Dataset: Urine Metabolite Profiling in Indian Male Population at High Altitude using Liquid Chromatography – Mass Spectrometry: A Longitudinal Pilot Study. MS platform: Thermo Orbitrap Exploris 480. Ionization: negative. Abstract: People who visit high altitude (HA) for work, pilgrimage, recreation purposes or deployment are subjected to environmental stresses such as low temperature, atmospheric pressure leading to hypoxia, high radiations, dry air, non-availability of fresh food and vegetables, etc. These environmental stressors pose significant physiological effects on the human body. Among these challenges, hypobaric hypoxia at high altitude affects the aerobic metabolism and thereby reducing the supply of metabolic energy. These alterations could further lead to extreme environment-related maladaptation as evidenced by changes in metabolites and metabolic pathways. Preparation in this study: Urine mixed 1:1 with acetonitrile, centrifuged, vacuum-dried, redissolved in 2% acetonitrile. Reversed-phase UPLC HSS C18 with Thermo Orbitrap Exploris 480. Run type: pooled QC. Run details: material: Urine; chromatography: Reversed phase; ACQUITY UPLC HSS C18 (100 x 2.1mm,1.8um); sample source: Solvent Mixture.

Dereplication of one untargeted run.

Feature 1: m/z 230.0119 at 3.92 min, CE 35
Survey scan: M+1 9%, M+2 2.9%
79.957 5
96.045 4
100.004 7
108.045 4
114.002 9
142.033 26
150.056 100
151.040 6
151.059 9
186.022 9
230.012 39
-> C8H8NO5S-; most likely C8H9NO5S as [M-H]-. No structure assigned. Estimated probability 0.99.
Chance of each structure for C8H9NO5S [M-H]-: Paracetamol sulfate, CC(=O)Nc1ccc(OS(=O)(=O)O)cc1, p=30%; O=C(O)C1CSC2(C(=O)O)CCC(=O)N12, p=4%; not listed, p=66%
Fragment ions: 96.045 = C5H6NO-; 100.004 = C3H2NO3-; 108.045 = C6H6NO-; 114.002 = C4H4NOS-; 142.033 = C6H8NOS- (loss of C2O4); 150.056 = C8H8NO2- (loss of SO3); 151.040 = C8H7O3- (loss of HNO2S); 186.022 = C7H8NO3S- (loss of CO2); 230.012 = C8H8NO5S- precursor

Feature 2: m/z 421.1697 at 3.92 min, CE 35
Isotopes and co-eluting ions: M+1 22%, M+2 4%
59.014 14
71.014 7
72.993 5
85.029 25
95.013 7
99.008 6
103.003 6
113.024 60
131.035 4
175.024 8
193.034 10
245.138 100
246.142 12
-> C18H29O11-; most likely C18H30O11 as [M-H]-. No structure assigned. Estimated probability 0.90.
Fragment ions: 59.014 = C2H3O2-; 71.014 = C3H3O2-; 72.993 = C2HO3-; 85.029 = C4H5O2-; 95.013 = C5H3O2-; 99.008 = C4H3O3-; 103.003 = C3H3O4-; 113.024 = C5H5O3-; 131.035 = C5H7O4-; 175.024 = C6H7O6-; 193.034 = C6H9O7-; 245.138 = C12H21O5-

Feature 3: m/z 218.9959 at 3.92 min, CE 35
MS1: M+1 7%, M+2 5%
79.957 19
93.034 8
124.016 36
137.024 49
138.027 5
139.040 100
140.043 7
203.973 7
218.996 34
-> C7H7O6S-; most likely C7H8O6S as [M-H]-. No structure assigned. Likely class: Organic sulfuric acids and derivatives. Estimated probability 0.95.
Chance of each structure for C7H8O6S [M-H]-: Methylpyrogallol sulfate 2, COc1cccc(OS(=O)(=O)O)c1O, p=8%; Methylpyrogallol sulfate 1, COc1cccc(O)c1OS(=O)(=O)O, p=8%; (4-hydroxy-2-methoxyphenyl) hydrogen sulfate, COc1cc(O)ccc1OS(=O)(=O)O, p=4%; 2-methylpyrogallol sulfate, COc1c(O)cccc1OS(=O)(=O)O, p=4%; not listed, p=76%
Fragment ions: 93.034 = C6H5O-; 124.016 = C6H4O3-•; 137.024 = C7H5O3- (loss of H2O3S); 139.040 = C7H7O3- (loss of SO3); 218.996 = C7H7O6S- precursor

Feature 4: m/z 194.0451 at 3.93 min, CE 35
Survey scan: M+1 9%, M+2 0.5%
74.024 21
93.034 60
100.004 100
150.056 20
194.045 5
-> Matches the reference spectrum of 4-Hydroxyhippuric acid. Formula C9H9NO4, ion [M-H]-, structure O=C(O)CNC(=O)c1ccc(O)cc1. Isomers are not excluded. (Benzene and substituted derivatives).
Fragment ions: 74.024 = C2H4NO2- glycinate; 93.034 = C6H5O- (piece *c1ccc(O)cc1); 100.004 = C3H2NO3- (loss of C6H6O); 150.056 = C8H8NO2- (loss of CO2); 194.045 = C9H8NO4- precursor

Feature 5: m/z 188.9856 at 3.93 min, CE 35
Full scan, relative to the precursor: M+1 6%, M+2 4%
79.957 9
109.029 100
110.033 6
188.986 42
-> C6H5O5S-; most likely C6H6O5S as [M-H]-. No structure assigned. Estimated probability 1.00.
Chance of each structure for C6H6O5S [M-H]-: Pyrocatechol sulfate, O=S(=O)(O)Oc1ccccc1O, p=27%; Quinol sulfate, O=S(=O)(O)Oc1ccc(O)cc1, p=5%; not listed, p=68%
Fragment ions: 109.029 = C6H5O2- (loss of SO3); 188.986 = C6H5O5S- precursor

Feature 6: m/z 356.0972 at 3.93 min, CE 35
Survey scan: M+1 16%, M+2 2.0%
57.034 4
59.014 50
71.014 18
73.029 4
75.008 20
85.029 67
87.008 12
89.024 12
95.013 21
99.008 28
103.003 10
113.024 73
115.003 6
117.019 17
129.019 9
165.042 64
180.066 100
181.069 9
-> C15H18NO9-; most likely C15H19NO9 as [M-H]-. No structure assigned. Likely class: Organooxygen compounds. Estimated probability 0.99.
Chance of each structure for C15H19NO9 [M-H]-: 2-methoxyacetaminophen glucuronide, COc1cc(OC2OC(C(=O)O)C(O)C(O)C2O)ccc1NC(C)=O, p=7%; COc1cc(NC(C)=O)ccc1OC1OC(C(=O)O)C(O)C(O)C1O, p=4%; not listed, p=89%
Fragment ions: 57.034 = C3H5O-; 59.014 = C2H3O2-; 71.014 = C3H3O2-; 73.029 = C3H5O2-; 75.008 = C2H3O3-; 85.029 = C4H5O2-; 87.008 = C3H3O3-; 89.024 = C3H5O3-; 95.013 = C5H3O2-; 99.008 = C4H3O3-; 103.003 = C3H3O4-; 113.024 = C5H5O3-; 115.003 = C4H3O4-; 117.019 = C4H5O4-; 129.019 = C5H5O4-; 165.042 = C8H7NO3-•; 180.066 = C9H10NO3-

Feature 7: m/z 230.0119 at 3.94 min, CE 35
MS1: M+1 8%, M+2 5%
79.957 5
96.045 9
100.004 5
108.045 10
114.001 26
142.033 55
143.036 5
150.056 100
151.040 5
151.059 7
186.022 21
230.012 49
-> C8H8NO5S-; most likely C8H9NO5S as [M-H]-. No structure assigned. Estimated probability 1.00.
Chance of each structure for C8H9NO5S [M-H]-: Paracetamol sulfate, CC(=O)Nc1ccc(OS(=O)(=O)O)cc1, p=30%; O=C(O)C1CSC2(C(=O)O)CCC(=O)N12, p=4%; not listed, p=66%
Fragment ions: 96.045 = C5H6NO-; 100.004 = C3H2NO3-; 108.045 = C6H6NO-; 114.001 = C4H4NOS-; 142.033 = C6H8NOS- (loss of C2O4); 150.056 = C8H8NO2- (loss of SO3); 151.040 = C8H7O3- (loss of HNO2S); 186.022 = C7H8NO3S- (loss of CO2); 230.012 = C8H8NO5S- precursor

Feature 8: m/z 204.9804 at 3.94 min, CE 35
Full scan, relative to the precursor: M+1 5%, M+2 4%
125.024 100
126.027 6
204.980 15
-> C6H5O6S-; most likely C6H6O6S as [M-H]-. No structure assigned. Likely class: Organic sulfuric acids and derivatives. Estimated probability 1.00.
Chance of each structure for C6H6O6S [M-H]-: Pyrogallol-2-O-sulfate, O=S(=O)(O)Oc1c(O)cccc1O, p=6%; 4-hydroxycatechol sulfate, O=S(=O)(O)Oc1cc(O)ccc1O, p=6%; Pyrogallol-1-O-sulphate, O=S(=O)(O)Oc1cccc(O)c1O, p=4%; (3,4-dihydroxyphenyl) hydrogen sulfate, O=S(=O)(O)Oc1ccc(O)c(O)c1 (in silico), p=4%; not listed, p=80%
Fragment ions: 125.024 = C6H5O3- (loss of SO3); 204.980 = C6H5O6S- precursor

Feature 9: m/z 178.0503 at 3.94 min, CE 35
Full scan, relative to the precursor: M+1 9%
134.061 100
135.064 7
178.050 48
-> Ion formula C9H8NO3-; adduct and structure open. Estimated probability 1.00.
Fragment ions: 134.061 = C8H8NO- (loss of CO2); 178.050 = C9H8NO3- precursor

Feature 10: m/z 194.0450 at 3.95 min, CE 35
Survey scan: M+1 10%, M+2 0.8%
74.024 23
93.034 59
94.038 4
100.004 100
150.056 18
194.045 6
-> Neutral formula C9H9NO4 ([M-H]-); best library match 4-Hydroxyhippuric acid, SMILES O=C(O)CNC(=O)c1ccc(O)cc1. Belongs to Benzenoids / Benzene and substituted derivatives.
Fragment ions: 74.024 = C2H4NO2- glycinate; 93.034 = C6H5O- (piece *c1ccc(O)cc1); 100.004 = C3H2NO3- (loss of C6H6O); 150.056 = C8H8NO2- (loss of CO2); 194.045 = C9H8NO4- precursor

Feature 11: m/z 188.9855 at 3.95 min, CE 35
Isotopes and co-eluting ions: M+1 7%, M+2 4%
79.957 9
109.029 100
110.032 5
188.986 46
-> C6H5O5S-; most likely C6H6O5S as [M-H]-. No structure assigned. Estimated probability 1.00.
Chance of each structure for C6H6O5S [M-H]-: Pyrocatechol sulfate, O=S(=O)(O)Oc1ccccc1O, p=27%; Quinol sulfate, O=S(=O)(O)Oc1ccc(O)cc1, p=5%; not listed, p=68%
Fragment ions: 109.029 = C6H5O2- (loss of SO3); 188.986 = C6H5O5S- precursor

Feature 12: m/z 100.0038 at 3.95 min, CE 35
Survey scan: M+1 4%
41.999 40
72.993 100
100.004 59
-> Ion formula C3H2NO3-; adduct and structure open. Estimated probability 0.90.
Fragment ions: 41.999 = CNO- (loss of C2H2O2); 72.993 = C2HO3- (loss of HCN); 100.004 = C3H2NO3- precursor

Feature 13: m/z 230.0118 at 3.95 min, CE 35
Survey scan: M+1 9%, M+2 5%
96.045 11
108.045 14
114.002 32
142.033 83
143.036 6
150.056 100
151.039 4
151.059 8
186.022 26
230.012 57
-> C8H8NO5S-; most likely C8H9NO5S as [M-H]-. No structure assigned. Estimated probability 1.00.
Chance of each structure for C8H9NO5S [M-H]-: Paracetamol sulfate, CC(=O)Nc1ccc(OS(=O)(=O)O)cc1, p=30%; O=C(O)C1CSC2(C(=O)O)CCC(=O)N12, p=4%; not listed, p=66%
Fragment ions: 96.045 = C5H6NO-; 108.045 = C6H6NO-; 114.002 = C4H4NOS-; 142.033 = C6H8NOS- (loss of C2O4); 150.056 = C8H8NO2- (loss of SO3); 151.039 = C8H7O3- (loss of HNO2S); 186.022 = C7H8NO3S- (loss of CO2); 230.012 = C8H8NO5S- precursor

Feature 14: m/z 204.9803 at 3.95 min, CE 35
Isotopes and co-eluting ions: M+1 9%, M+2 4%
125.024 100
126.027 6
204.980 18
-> C6H5O6S-; most likely C6H6O6S as [M-H]-. No structure assigned. Likely class: Organic sulfuric acids and derivatives. Estimated probability 1.00.
Chance of each structure for C6H6O6S [M-H]-: Pyrogallol-2-O-sulfate, O=S(=O)(O)Oc1c(O)cccc1O, p=6%; 4-hydroxycatechol sulfate, O=S(=O)(O)Oc1cc(O)ccc1O, p=6%; Pyrogallol-1-O-sulphate, O=S(=O)(O)Oc1cccc(O)c1O, p=4%; (3,4-dihydroxyphenyl) hydrogen sulfate, O=S(=O)(O)Oc1ccc(O)c(O)c1 (in silico), p=4%; not listed, p=80%
Fragment ions: 125.024 = C6H5O3- (loss of SO3); 204.980 = C6H5O6S- precursor

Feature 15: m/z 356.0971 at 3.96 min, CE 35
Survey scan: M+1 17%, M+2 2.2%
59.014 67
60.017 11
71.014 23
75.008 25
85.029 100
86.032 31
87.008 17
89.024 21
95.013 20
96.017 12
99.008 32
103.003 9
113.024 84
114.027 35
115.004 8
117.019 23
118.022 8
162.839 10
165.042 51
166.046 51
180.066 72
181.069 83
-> C15H18NO9-; most likely C15H19NO9 as [M-H]-. No structure assigned. Likely class: Organooxygen compounds. Estimated probability 0.97.
Chance of each structure for C15H19NO9 [M-H]-: 2-methoxyacetaminophen glucuronide, COc1cc(OC2OC(C(=O)O)C(O)C(O)C2O)ccc1NC(C)=O, p=7%; COc1cc(NC(C)=O)ccc1OC1OC(C(=O)O)C(O)C(O)C1O, p=4%; not listed, p=89%
Fragment ions: 59.014 = C2H3O2-; 71.014 = C3H3O2-; 75.008 = C2H3O3-; 85.029 = C4H5O2-; 87.008 = C3H3O3-; 89.024 = C3H5O3-; 95.013 = C5H3O2-; 99.008 = C4H3O3-; 103.003 = C3H3O4-; 113.024 = C5H5O3-; 115.004 = C4H3O4-; 117.019 = C4H5O4-; 165.042 = C8H7NO3-•; 180.066 = C9H10NO3-

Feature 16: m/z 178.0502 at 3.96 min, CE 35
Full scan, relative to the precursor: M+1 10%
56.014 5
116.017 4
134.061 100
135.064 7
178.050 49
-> Ion formula C9H8NO3-; adduct and structure open. Estimated probability 1.00.
Fragment ions: 56.014 = C2H2NO-; 134.061 = C8H8NO- (loss of CO2); 178.050 = C9H8NO3- precursor

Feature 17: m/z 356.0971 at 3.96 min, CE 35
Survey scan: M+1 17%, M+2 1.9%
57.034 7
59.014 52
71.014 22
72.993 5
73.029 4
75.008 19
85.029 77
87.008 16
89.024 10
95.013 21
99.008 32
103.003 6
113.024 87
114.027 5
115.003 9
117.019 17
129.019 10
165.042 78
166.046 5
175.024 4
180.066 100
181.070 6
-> C15H18NO9-; most likely C15H19NO9 as [M-H]-. No structure assigned. Likely class: Organooxygen compounds. Estimated probability 0.99.
Chance of each structure for C15H19NO9 [M-H]-: 2-methoxyacetaminophen glucuronide, COc1cc(OC2OC(C(=O)O)C(O)C(O)C2O)ccc1NC(C)=O, p=7%; COc1cc(NC(C)=O)ccc1OC1OC(C(=O)O)C(O)C(O)C1O, p=4%; not listed, p=89%
Fragment ions: 57.034 = C3H5O-; 59.014 = C2H3O2-; 71.014 = C3H3O2-; 72.993 = C2HO3-; 73.029 = C3H5O2-; 75.008 = C2H3O3-; 85.029 = C4H5O2-; 87.008 = C3H3O3-; 89.024 = C3H5O3-; 95.013 = C5H3O2-; 99.008 = C4H3O3-; 103.003 = C3H3O4-; 113.024 = C5H5O3-; 115.003 = C4H3O4-; 117.019 = C4H5O4-; 129.019 = C5H5O4-; 165.042 = C8H7NO3-•; 175.024 = C6H7O6-; 180.066 = C9H10NO3-

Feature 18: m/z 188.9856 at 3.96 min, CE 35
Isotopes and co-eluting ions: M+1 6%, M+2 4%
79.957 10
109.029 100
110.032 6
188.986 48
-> C6H5O5S-; most likely C6H6O5S as [M-H]-. No structure assigned. Estimated probability 1.00.
Chance of each structure for C6H6O5S [M-H]-: Pyrocatechol sulfate, O=S(=O)(O)Oc1ccccc1O, p=27%; Quinol sulfate, O=S(=O)(O)Oc1ccc(O)cc1, p=5%; not listed, p=68%
Fragment ions: 109.029 = C6H5O2- (loss of SO3); 188.986 = C6H5O5S- precursor

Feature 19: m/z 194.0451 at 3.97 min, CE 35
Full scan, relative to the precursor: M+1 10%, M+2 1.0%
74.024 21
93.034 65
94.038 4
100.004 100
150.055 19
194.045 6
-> Level 2: 4-Hydroxyhippuric acid | C9H9NO4 | [M-H]- | O=C(O)CNC(=O)c1ccc(O)cc1. Class: Benzenoids / Benzene and substituted derivatives.
Fragment ions: 74.024 = C2H4NO2- glycinate; 93.034 = C6H5O- (piece *c1ccc(O)cc1); 100.004 = C3H2NO3- (loss of C6H6O); 150.055 = C8H8NO2- (loss of CO2); 194.045 = C9H8NO4- precursor

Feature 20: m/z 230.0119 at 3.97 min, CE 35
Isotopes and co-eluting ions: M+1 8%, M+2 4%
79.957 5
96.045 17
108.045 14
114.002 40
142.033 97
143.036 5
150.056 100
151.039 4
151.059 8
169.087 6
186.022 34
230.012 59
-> C8H8NO5S-; most likely C8H9NO5S as [M-H]-. No structure assigned. Estimated probability 1.00.
Chance of each structure for C8H9NO5S [M-H]-: Paracetamol sulfate, CC(=O)Nc1ccc(OS(=O)(=O)O)cc1, p=30%; O=C(O)C1CSC2(C(=O)O)CCC(=O)N12, p=4%; not listed, p=66%
Fragment ions: 96.045 = C5H6NO-; 108.045 = C6H6NO-; 114.002 = C4H4NOS-; 142.033 = C6H8NOS- (loss of C2O4); 150.056 = C8H8NO2- (loss of SO3); 151.039 = C8H7O3- (loss of HNO2S); 186.022 = C7H8NO3S- (loss of CO2); 230.012 = C8H8NO5S- precursor

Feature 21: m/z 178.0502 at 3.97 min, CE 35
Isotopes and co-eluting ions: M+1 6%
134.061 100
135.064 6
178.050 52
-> Ion formula C9H8NO3-; adduct and structure open. Estimated probability 1.00.
Fragment ions: 134.061 = C8H8NO- (loss of CO2); 178.050 = C9H8NO3- precursor

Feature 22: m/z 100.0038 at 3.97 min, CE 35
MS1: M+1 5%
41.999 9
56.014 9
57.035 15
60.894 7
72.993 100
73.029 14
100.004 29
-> C3H2NO3-; most likely C3H3NO3 as [M-H]-. No structure assigned. Estimated probability 0.97.
Chance of each structure for C3H3NO3 [M-H]-: 2-cyano-2-hydroxyacetic acid, N#CC(O)C(=O)O (in silico), p=15%; [C-]#[N+]C(O)C(=O)O (in silico), p=5%; not listed, p=80%
Fragment ions: 41.999 = CNO- (loss of C2H2O2); 56.014 = C2H2NO- (loss of CO2); 72.993 = C2HO3- (loss of HCN); 100.004 = C3H2NO3- precursor

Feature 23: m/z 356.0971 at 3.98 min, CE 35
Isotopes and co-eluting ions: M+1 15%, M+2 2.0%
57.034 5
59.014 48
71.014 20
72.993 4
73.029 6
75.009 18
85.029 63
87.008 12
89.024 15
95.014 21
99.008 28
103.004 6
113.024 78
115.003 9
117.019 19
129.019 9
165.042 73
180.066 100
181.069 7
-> C15H18NO9-; most likely C15H19NO9 as [M-H]-. No structure assigned. Likely class: Organooxygen compounds. Estimated probability 0.99.
Chance of each structure for C15H19NO9 [M-H]-: 2-methoxyacetaminophen glucuronide, COc1cc(OC2OC(C(=O)O)C(O)C(O)C2O)ccc1NC(C)=O, p=7%; COc1cc(NC(C)=O)ccc1OC1OC(C(=O)O)C(O)C(O)C1O, p=4%; not listed, p=89%
Fragment ions: 57.034 = C3H5O-; 59.014 = C2H3O2-; 71.014 = C3H3O2-; 72.993 = C2HO3-; 73.029 = C3H5O2-; 75.009 = C2H3O3-; 85.029 = C4H5O2-; 87.008 = C3H3O3-; 89.024 = C3H5O3-; 95.014 = C5H3O2-; 99.008 = C4H3O3-; 103.004 = C3H3O4-; 113.024 = C5H5O3-; 115.003 = C4H3O4-; 117.019 = C4H5O4-; 129.019 = C5H5O4-; 165.042 = C8H7NO3-•; 180.066 = C9H10NO3-

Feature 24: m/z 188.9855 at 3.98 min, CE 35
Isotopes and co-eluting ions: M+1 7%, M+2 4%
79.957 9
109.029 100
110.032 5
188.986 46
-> C6H5O5S-; most likely C6H6O5S as [M-H]-. No structure assigned. Estimated probability 1.00.
Chance of each structure for C6H6O5S [M-H]-: Pyrocatechol sulfate, O=S(=O)(O)Oc1ccccc1O, p=27%; Quinol sulfate, O=S(=O)(O)Oc1ccc(O)cc1, p=5%; not listed, p=68%
Fragment ions: 109.029 = C6H5O2- (loss of SO3); 188.986 = C6H5O5S- precursor

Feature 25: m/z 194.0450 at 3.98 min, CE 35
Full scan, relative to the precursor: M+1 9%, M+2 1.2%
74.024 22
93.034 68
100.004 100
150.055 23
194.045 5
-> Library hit: 4-Hydroxyhippuric acid; C9H9NO4; [M-H]-; O=C(O)CNC(=O)c1ccc(O)cc1. (Benzenoids / Benzene and substituted derivatives).
Fragment ions: 74.024 = C2H4NO2- glycinate; 93.034 = C6H5O- (piece *c1ccc(O)cc1); 100.004 = C3H2NO3- (loss of C6H6O); 150.055 = C8H8NO2- (loss of CO2); 194.045 = C9H8NO4- precursor
